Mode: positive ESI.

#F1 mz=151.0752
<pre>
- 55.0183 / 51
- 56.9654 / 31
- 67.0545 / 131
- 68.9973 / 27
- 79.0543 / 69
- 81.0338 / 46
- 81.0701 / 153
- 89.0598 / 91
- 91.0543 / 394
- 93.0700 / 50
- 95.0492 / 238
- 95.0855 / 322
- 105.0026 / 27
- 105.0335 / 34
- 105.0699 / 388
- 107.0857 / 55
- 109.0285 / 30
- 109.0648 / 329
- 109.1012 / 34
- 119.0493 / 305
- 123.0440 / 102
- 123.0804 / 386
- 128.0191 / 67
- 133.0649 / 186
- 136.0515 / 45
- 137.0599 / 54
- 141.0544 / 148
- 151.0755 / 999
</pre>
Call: Ion formula C9H11O2+; adduct and structure open. Retention time: 0.7 min.
Annotated peaks: 55.0183 C3H3O+ loss of C6H8O; 67.0545 C5H7+ loss of C4H4O2; 68.9973 C3HO2+ loss of C6H10; 79.0543 C6H7+ loss of C3H4O2; 81.0338 C5H5O+ loss of C4H6O; 81.0701 C6H9+ loss of C3H2O2; 91.0543 C7H7+ loss of C2H4O2; 93.0700 C7H9+ loss of C2H2O2; 95.0492 C6H7O+ loss of C3H4O; 95.0855 C7H11+ loss of C2O2; 105.0335 C7H5O+ loss of C2H6O; 105.0699 C8H9+ loss of CH2O2; 107.0857 C8H11+ loss of CO2; 109.0285 C6H5O2+ loss of C3H6; 109.0648 C7H9O+ loss of C2H2O; 119.0493 C8H7O+ loss of CH4O; 123.0440 C7H7O2+ loss of C2H4; 123.0804 C8H11O+ loss of CO; 133.0649 C9H9O+ loss of H2O; 136.0515 C8H8O2+•; 137.0599 C8H9O2+ loss of CH2; 151.0755 C9H11O2+ (precursor)

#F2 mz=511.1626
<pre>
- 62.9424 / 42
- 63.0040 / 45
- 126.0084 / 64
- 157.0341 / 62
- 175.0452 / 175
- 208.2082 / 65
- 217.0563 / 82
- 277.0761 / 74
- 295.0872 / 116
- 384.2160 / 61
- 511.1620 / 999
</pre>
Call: Unassigned. Retention time: 0.4 min.

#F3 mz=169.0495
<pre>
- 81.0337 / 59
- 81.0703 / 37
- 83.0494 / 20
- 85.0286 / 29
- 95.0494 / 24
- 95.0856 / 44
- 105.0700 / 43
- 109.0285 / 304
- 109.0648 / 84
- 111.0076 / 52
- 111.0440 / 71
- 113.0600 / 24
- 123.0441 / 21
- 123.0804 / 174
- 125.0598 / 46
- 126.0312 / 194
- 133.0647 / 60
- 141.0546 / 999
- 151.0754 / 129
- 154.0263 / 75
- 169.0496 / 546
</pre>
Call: Ion C8H9O4+, likely [M+H]+ of C8H8O4; structure open. Retention time: 1.1 min.
Annotated peaks: 81.0337 C5H5O+ loss of C3H4O3; 109.0285 C6H5O2+ loss of C2H4O2; 111.0076 C5H3O3+ loss of C3H6O; 111.0440 C6H7O2+ loss of C2H2O2; 125.0598 C7H9O2+ loss of CO2; 126.0312 C6H6O3+•; 141.0546 C7H9O3+ loss of CO; 169.0496 C8H9O4+ (precursor)
Structure candidates for C8H8O4 [M+H]+, most likely first: 0.18 2,6-Dimethoxyquinone, COC1=CC(=O)C=C(OC)C1=O; 0.14 2,5-Dimethoxy-1,4-benzoquinone, COC1=CC(=O)C(OC)=CC1=O; 0.05 4,5-dimethoxycyclohexa-3,5-diene-1,2-dione, COC1=CC(=O)C(=O)C=C1OC; 0.04 3,5-dimethoxycyclohexa-3,5-diene-1,2-dione, COC1=CC(=O)C(=O)C(OC)=C1; 0.59 none of these

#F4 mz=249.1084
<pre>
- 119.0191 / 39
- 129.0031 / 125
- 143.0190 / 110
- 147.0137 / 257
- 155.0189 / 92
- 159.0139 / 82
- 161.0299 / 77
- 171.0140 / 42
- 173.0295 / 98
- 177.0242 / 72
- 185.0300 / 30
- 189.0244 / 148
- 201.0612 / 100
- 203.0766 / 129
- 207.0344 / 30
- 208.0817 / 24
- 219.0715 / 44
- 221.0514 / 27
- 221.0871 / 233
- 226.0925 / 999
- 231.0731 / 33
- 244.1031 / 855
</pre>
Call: Not annotated. Retention time: 0.5 min.

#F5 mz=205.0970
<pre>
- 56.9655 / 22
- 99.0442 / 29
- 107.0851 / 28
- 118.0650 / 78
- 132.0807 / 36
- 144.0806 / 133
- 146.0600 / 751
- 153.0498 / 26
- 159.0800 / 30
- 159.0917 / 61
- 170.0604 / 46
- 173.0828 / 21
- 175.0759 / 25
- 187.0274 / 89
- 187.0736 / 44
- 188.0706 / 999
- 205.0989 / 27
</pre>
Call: Level 2: Tryptophan | C11H12N2O2 | [M+H]+ | c1cccc2c(CC(N)C(=O)O)c[nH]c12 Could also be O=C(O)CNCc1c[nH]c2ccccc12. Retention time: 0.8 min.
Annotated peaks: 118.0650 C8H8N+ loss of C3H5NO2; 132.0807 C9H10N+ loss of C2H3NO2; 144.0806 C10H10N+ loss of CH3NO2; 146.0600 C9H8NO+ loss of C2H5NO; 159.0917 C10H11N2+ loss of CH2O2; 170.0604 C11H8NO+ loss of H2O + NH3; 188.0706 C11H10NO2+ loss of NH3; 205.0989 C11H13N2O2+ (precursor)

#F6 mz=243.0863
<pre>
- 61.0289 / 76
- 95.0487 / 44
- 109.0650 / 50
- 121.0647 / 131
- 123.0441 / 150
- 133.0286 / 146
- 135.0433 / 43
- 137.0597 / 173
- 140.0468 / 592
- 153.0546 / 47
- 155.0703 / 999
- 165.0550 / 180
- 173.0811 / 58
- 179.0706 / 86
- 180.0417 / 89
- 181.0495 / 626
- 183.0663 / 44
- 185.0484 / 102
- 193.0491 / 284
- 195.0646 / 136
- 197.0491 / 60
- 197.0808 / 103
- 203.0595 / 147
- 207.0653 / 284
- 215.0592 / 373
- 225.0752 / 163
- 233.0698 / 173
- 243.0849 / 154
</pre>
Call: Ion C11H15O6+, likely [M+H]+ of C11H14O6; structure open. Retention time: 0.9 min.
Annotated peaks: 61.0289 C2H5O2+; 95.0487 C6H7O+; 109.0650 C7H9O+; 121.0647 C8H9O+; 123.0441 C7H7O2+; 133.0286 C8H5O2+; 135.0433 C8H7O2+; 137.0597 C8H9O2+; 140.0468 C7H8O3+•; 153.0546 C8H9O3+ loss of C3H6O3; 155.0703 C8H11O3+ loss of C3H4O3; 165.0550 C9H9O3+ loss of C2H6O3; 173.0811 C8H13O4+ loss of C3H2O2; 179.0706 C10H11O3+ loss of CH2O2 + H2O; 181.0495 C9H9O4+ loss of C2H6O2; 193.0491 C10H9O4+ loss of CH6O2; 195.0646 C10H11O4+ loss of CH4O2; 197.0808 C10H13O4+ loss of CH2O2; 207.0653 C11H11O4+ loss of 2 H2O; 225.0752 C11H13O5+ loss of H2O; 243.0849 C11H15O6+ (precursor)
Structure candidates for C11H14O6 [M+H]+, most likely first: 0.48 2,3-dihydroxy-1-(4-hydroxy-3,5-dimethoxyphenyl)propan-1-one, COc1cc(C(=O)C(O)CO)cc(OC)c1O; 0.04 methyl 2-hydroxy-2-(4-hydroxy-3,5-dimethoxyphenyl)acetate, COC(=O)C(O)c1cc(OC)c(O)c(OC)c1; 0.48 none of these

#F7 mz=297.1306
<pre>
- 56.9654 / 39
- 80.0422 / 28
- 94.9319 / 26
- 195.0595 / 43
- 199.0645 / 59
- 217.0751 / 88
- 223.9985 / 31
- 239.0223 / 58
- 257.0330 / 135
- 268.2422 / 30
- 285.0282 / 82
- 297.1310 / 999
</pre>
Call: Unknown. Retention time: 0.8 min.

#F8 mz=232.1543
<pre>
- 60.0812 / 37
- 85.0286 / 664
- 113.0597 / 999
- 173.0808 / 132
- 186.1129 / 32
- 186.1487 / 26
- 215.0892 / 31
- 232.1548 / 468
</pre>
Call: acylcarnitine; CAR 4:0; C11H21NO4; [M+H]+. The spectrum gives chain length, not branching or attachment site. Retention time: 0.6 min.
Annotated peaks: 85.0286 C4H5O2+; 113.0597 C6H9O2+; 173.0808 C8H13O4+ loss of C3H9N; 232.1548 C11H22NO4+ (precursor)

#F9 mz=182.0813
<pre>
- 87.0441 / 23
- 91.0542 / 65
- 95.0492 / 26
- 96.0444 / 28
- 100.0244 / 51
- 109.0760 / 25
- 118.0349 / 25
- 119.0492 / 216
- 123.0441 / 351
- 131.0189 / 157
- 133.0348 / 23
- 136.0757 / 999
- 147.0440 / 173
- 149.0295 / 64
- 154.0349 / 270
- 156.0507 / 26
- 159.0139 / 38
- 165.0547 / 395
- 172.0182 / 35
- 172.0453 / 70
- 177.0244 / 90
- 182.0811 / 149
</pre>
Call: Level 3: C9H11NO3 | [M+H]+ | Tyrosine or isomer | NC(Cc1ccc(O)cc1)C(=O)O. Retention time: 0.3 min.
Annotated peaks: 91.0542 C7H7+ loss of C2H5NO3; 95.0492 C6H7O+ loss of C3H5NO2; 119.0492 C8H7O+ loss of CH5NO2; 123.0441 C7H7O2+ loss of C2H5NO; 136.0757 C8H10NO+ loss of CH2O2; 147.0440 C9H7O2+ loss of H2O + NH3; 165.0547 C9H9O3+ loss of NH3; 182.0811 C9H12NO3+ (precursor)

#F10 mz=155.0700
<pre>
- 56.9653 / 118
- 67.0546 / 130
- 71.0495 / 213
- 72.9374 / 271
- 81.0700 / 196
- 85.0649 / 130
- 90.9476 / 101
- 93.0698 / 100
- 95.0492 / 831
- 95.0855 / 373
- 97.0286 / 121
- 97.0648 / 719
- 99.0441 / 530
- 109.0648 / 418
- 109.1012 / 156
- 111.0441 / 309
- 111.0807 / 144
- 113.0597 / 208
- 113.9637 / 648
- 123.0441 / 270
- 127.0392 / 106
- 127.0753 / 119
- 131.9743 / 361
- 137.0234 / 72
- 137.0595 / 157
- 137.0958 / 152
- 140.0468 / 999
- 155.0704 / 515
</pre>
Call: Ion formula C8H11O3+; adduct and structure open. May be an in-source fragment of F6. Retention time: 0.9 min.
Annotated peaks: 67.0546 C5H7+ loss of C3H4O3; 71.0495 C4H7O+ loss of C4H4O2; 81.0700 C6H9+ loss of C2H2O3; 85.0649 C5H9O+ loss of C3H2O2; 93.0698 C7H9+ loss of CH2O3; 95.0492 C6H7O+ loss of C2H4O2; 97.0286 C5H5O2+ loss of C3H6O; 97.0648 C6H9O+ loss of C2H2O2; 99.0441 C5H7O2+ loss of C3H4O; 109.0648 C7H9O+ loss of CH2O2; 111.0441 C6H7O2+ loss of C2H4O; 111.0807 C7H11O+ loss of CO2; 113.0597 C6H9O2+ loss of C2H2O; 123.0441 C7H7O2+ loss of CH4O; 127.0392 C6H7O3+ loss of C2H4; 127.0753 C7H11O2+ loss of CO; 137.0595 C8H9O2+ loss of H2O; 140.0468 C7H8O3+•; 155.0704 C8H11O3+ (precursor)

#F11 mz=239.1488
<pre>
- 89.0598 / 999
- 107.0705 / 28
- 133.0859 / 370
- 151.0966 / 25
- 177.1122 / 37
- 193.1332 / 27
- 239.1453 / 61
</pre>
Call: Ion formula C10H23O6+; adduct and structure open. May be an in-source fragment. Retention time: 0.6 min.
Annotated peaks: 89.0598 C4H9O2+; 133.0859 C6H13O3+

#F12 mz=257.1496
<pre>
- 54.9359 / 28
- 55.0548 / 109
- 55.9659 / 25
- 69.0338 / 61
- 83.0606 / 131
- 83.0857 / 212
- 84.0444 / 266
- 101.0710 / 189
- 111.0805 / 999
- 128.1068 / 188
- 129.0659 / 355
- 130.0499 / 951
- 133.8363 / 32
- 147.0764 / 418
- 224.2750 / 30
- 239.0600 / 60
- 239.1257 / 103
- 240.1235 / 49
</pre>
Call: Ion C12H21N2O4+, likely [M+H]+ of C12H20N2O4; structure open. Retention time: 1.1 min.
Annotated peaks: 55.0548 C4H7+; 69.0338 C4H5O+; 83.0606 C4H7N2+; 83.0857 C6H11+; 84.0444 C4H6NO+; 101.0710 C4H9N2O+; 111.0805 C7H11O+; 128.1068 C7H14NO+; 129.0659 C5H9N2O2+; 130.0499 C5H8NO3+; 147.0764 C5H11N2O3+; 240.1235 C12H18NO4+ loss of NH3
Structure candidates for C12H20N2O4 [M+H]+, most likely first: 0.17 N(2)-[(2E)-3-methylhex-2-enoyl]-glutamine, CCCC(C)=CC(=O)NC(CCC(N)=O)C(=O)O; 0.06 5-amino-2-(hept-2-enoylamino)-5-oxopentanoic acid, CCCCC=CC(=O)NC(CCC(N)=O)C(=O)O (in silico); 0.77 none of these

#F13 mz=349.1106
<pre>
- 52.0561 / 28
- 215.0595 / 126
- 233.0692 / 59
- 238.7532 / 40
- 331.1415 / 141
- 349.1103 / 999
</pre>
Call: No annotation. Retention time: 0.6 min.

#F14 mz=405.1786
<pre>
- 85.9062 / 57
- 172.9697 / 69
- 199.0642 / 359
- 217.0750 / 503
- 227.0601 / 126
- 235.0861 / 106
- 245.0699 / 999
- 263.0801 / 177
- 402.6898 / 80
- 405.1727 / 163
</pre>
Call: Unassigned. Retention time: 0.7 min.

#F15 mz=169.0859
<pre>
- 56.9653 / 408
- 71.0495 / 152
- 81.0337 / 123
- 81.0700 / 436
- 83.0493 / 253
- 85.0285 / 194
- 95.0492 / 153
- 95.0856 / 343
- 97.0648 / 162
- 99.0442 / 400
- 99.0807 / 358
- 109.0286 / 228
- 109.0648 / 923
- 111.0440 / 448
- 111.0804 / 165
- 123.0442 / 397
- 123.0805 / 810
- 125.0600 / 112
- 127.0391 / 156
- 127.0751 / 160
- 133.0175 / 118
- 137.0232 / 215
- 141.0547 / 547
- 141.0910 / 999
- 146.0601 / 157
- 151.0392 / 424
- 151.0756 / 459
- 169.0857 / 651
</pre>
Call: Ion C9H13O3+, likely [M+H]+ of C9H12O3; structure open. Retention time: 0.6 min.
Annotated peaks: 71.0495 C4H7O+ loss of C5H6O2; 81.0337 C5H5O+ loss of C4H8O2; 81.0700 C6H9+ loss of C3H4O3; 83.0493 C5H7O+ loss of C4H6O2; 85.0285 C4H5O2+ loss of C5H8O; 95.0492 C6H7O+ loss of C3H6O2; 95.0856 C7H11+ loss of C2H2O3; 97.0648 C6H9O+ loss of C3H4O2; 99.0442 C5H7O2+ loss of C4H6O; 99.0807 C6H11O+ loss of C3H2O2; 109.0286 C6H5O2+ loss of C3H8O; 109.0648 C7H9O+ loss of C2H4O2; 111.0440 C6H7O2+ loss of C3H6O; 111.0804 C7H11O+ loss of C2H2O2; 123.0442 C7H7O2+ loss of C2H6O; 123.0805 C8H11O+ loss of CH2O2; 125.0600 C7H9O2+ loss of C2H4O; 127.0391 C6H7O3+ loss of C3H6; 127.0751 C7H11O2+ loss of C2H2O; 141.0547 C7H9O3+ loss of C2H4; 141.0910 C8H13O2+ loss of CO; 151.0756 C9H11O2+ loss of H2O; 169.0857 C9H13O3+ (precursor)
Structure candidates for C9H12O3 [M+H]+, most likely first: 0.10 Epoxyoxophorone, CC1(C)CC(=O)C2OC2(C)C1=O; 0.03 2-ethylidene-3-(2-oxoethyl)pentanedial, CC=C(C=O)C(CC=O)CC=O; 0.87 none of these

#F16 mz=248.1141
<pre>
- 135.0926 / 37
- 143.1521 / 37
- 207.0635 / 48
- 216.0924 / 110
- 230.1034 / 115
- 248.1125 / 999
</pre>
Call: No annotation. Retention time: 0.7 min.

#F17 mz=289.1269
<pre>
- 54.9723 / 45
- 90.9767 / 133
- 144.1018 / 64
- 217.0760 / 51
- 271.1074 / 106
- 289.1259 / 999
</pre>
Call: Unassigned. Retention time: 0.8 min.

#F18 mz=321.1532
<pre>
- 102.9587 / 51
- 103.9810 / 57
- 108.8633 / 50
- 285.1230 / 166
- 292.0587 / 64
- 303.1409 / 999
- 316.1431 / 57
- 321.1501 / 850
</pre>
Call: Not annotated. Retention time: 0.7 min.

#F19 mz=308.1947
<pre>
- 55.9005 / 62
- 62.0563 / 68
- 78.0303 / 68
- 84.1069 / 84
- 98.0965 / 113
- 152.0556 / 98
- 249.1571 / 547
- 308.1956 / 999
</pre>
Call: No annotation. Retention time: 0.7 min.

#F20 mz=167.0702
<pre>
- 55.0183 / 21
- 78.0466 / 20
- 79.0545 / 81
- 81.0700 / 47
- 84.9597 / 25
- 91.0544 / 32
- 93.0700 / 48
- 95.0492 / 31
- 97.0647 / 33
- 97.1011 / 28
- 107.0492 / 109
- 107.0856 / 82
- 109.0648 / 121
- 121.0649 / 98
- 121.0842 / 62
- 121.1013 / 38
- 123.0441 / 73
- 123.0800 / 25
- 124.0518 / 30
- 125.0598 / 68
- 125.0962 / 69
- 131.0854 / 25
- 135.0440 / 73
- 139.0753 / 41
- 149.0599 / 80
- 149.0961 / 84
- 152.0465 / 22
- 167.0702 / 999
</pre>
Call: Ion formula C9H11O3+; adduct and structure open. Retention time: 0.7 min.
Annotated peaks: 55.0183 C3H3O+; 78.0466 C6H6+•; 79.0545 C6H7+ loss of C3H4O3; 81.0700 C6H9+ loss of C3H2O3; 91.0544 C7H7+ loss of C2H4O3; 93.0700 C7H9+ loss of C2H2O3; 95.0492 C6H7O+ loss of C3H4O2; 97.0647 C6H9O+ loss of C3H2O2; 107.0492 C7H7O+ loss of C2H4O2; 109.0648 C7H9O+ loss of C2H2O2; 121.0649 C8H9O+ loss of CH2O2; 123.0441 C7H7O2+ loss of C2H4O; 123.0800 C8H11O+ loss of CO2; 124.0518 C7H8O2+•; 125.0598 C7H9O2+ loss of C2H2O; 135.0440 C8H7O2+ loss of CH4O; 139.0753 C8H11O2+ loss of CO; 149.0599 C9H9O2+ loss of H2O; 152.0465 C8H8O3+•; 167.0702 C9H11O3+ (precursor)

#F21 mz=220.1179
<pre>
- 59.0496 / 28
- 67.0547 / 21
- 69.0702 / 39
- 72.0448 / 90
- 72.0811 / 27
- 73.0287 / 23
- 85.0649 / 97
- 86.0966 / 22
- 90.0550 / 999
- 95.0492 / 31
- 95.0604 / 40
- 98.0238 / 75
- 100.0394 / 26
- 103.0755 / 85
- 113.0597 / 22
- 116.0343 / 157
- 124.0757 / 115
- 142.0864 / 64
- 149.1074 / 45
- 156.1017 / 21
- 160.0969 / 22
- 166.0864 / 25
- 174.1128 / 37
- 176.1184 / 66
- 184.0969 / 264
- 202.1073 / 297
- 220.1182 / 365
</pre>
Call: C9H17NO5, seen as [M+H]+. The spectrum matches pantothenic acid, CC(C)(CO)C(O)C(=O)NCCC(=O)O (MSI level 2). Regioisomers cannot be ruled out by MS2. Retention time: 0.5 min.
Annotated peaks: 59.0496 C3H7O+; 67.0547 C5H7+; 69.0702 C5H9+; 72.0448 C3H6NO+; 73.0287 C3H5O2+; 85.0649 C5H9O+; 86.0966 C5H12N+; 90.0550 C3H8NO2+; 95.0492 C6H7O+; 98.0238 C4H4NO2+; 100.0394 C4H6NO2+; 103.0755 C5H11O2+ (*C(O)C(C)(C)CO); 113.0597 C6H9O2+; 116.0343 C4H6NO3+ (*C(=O)NCCC(=O)O); 124.0757 C7H10NO+ loss of C2H8O4; 142.0864 C7H12NO2+ loss of C2H6O3; 156.1017 C8H14NO2+ loss of CH2O2 + H2O; 160.0969 C7H14NO3+ (*CNC(=O)C(O)C(C)(C)CO); 166.0864 C9H12NO2+ loss of 3 H2O; 174.1128 C8H16NO3+ loss of CH2O2; 184.0969 C9H14NO3+ loss of 2 H2O; 202.1073 C9H16NO4+ loss of H2O; 220.1182 C9H18NO5+ (precursor)

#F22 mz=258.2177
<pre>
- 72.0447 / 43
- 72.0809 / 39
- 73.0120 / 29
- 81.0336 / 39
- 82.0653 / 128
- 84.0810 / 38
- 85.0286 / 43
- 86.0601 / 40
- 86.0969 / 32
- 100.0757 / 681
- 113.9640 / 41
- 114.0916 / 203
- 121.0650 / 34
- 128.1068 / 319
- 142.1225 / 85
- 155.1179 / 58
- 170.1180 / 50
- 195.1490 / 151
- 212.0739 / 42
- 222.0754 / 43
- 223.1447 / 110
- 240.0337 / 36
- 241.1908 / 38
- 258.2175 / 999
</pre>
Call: Ion C13H28N3O2+, likely [M+H]+ of C13H27N3O2; structure open. Retention time: 0.6 min.
Annotated peaks: 72.0447 C3H6NO+; 72.0809 C4H10N+; 81.0336 C5H5O+; 82.0653 C5H8N+; 84.0810 C5H10N+; 85.0286 C4H5O2+; 86.0601 C4H8NO+; 86.0969 C5H12N+; 100.0757 C5H10NO+; 114.0916 C6H12NO+; 121.0650 C8H9O+; 128.1068 C7H14NO+; 142.1225 C8H16NO+; 155.1179 C8H15N2O+; 170.1180 C9H16NO2+ loss of C4H12N2; 195.1490 C11H19N2O+ loss of C2H9NO; 241.1908 C13H25N2O2+ loss of NH3; 258.2175 C13H28N3O2+ (precursor)
Structure candidates for C13H27N3O2 [M+H]+, most likely first: 0.12 CCCC(=O)NCCCCNCCCNC(C)=O (in silico); 0.07 CCCC(=O)NCCCNCCCCNC(C)=O (in silico); 0.81 none of these

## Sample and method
Organism: Homo sapiens
Acquired on: Q Exactive
Study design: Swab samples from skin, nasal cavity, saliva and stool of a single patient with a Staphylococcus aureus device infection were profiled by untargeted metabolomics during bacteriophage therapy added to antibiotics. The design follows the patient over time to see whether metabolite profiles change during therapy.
Treatment: bacteriophage therapy with antibiotics
Material: feces swab
Clinical group: Staphylococcus aureus device infection
Time: day 21
Extract: ethanol-water (9:1)
Method: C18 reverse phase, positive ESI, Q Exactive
Title: Bacteriophage
MassIVE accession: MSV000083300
